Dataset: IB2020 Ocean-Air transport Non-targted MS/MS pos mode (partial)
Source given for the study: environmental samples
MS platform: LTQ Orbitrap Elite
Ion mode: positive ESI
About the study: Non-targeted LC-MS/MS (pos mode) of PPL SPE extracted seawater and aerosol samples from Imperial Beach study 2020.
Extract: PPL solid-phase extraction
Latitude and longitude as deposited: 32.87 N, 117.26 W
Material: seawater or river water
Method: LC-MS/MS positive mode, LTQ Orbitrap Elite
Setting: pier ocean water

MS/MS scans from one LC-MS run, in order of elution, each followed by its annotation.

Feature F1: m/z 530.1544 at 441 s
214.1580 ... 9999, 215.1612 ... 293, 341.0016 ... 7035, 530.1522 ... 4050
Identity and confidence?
Ion C21H21FN9O7+; neutral C21H20FN9O7, RDBE 16; structure open.

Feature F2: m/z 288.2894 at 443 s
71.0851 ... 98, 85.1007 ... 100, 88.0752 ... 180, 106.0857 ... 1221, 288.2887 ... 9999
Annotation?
Ion formula C17H38NO2+; adduct and structure open. Confidence 1.00.
Peaks:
  71.0851 C5H11+
  85.1007 C6H13+
  288.2887 precursor

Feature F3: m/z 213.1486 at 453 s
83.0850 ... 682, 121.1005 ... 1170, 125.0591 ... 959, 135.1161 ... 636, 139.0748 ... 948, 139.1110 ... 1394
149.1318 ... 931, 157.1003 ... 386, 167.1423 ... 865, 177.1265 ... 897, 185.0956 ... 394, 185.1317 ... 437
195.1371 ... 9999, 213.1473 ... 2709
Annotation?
Ion C12H21O3+, likely [M+H]+ of C12H20O3; structure open. Confidence 0.92.
Candidates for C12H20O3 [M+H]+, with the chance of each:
  0.06 5-hexyl-4-hydroxy-3,5-dimethylfuran-2-one, CCCCCCC1(C)OC(=O)C(C)=C1O
  0.04 Alkyldihydropyrone C, CCC(C)CCC1CC(O)=C(C)C(=O)O1
  0.03 Alkyldihydropyrone D, CC1=C(O)CC(CCCC(C)C)OC1=O
  0.87 none of these
Peaks:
  83.0850 C6H11+ loss of C6H10O3
  121.1005 C9H13+ loss of C3H8O3
  125.0591 C7H9O2+ loss of C5H12O
  135.1161 C10H15+ loss of C2H6O3
  139.0748 C8H11O2+ loss of C4H10O
  139.1110 C9H15O+ loss of C3H6O2
  149.1318 C11H17+ loss of CH2O2 + H2O
  167.1423 C11H19O+ loss of CH2O2
  177.1265 C12H17O+ loss of 2 H2O
  195.1371 C12H19O2+ loss of H2O
  213.1473 precursor

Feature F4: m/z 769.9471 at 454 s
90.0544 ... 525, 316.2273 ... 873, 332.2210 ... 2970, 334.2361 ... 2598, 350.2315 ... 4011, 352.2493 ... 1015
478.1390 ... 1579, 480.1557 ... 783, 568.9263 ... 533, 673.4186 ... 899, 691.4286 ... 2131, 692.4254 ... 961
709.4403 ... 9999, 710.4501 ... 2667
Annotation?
No annotation.

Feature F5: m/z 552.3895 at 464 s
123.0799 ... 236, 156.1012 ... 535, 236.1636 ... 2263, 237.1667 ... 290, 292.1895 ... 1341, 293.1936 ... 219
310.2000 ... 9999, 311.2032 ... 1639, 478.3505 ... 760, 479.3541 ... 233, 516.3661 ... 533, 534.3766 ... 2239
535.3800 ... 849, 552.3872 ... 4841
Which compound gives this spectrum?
Ion formula probably C31H54NO7+. Confidence 0.84.
Peaks:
  156.1012 C8H14NO2+
  236.1636 C14H22NO2+
  292.1895 C17H26NO3+
  310.2000 C17H28NO4+
  478.3505 C28H48NO5+ loss of C3H6O2
  516.3661 C31H50NO5+ loss of 2 H2O
  534.3766 C31H52NO6+ loss of H2O
  552.3872 precursor
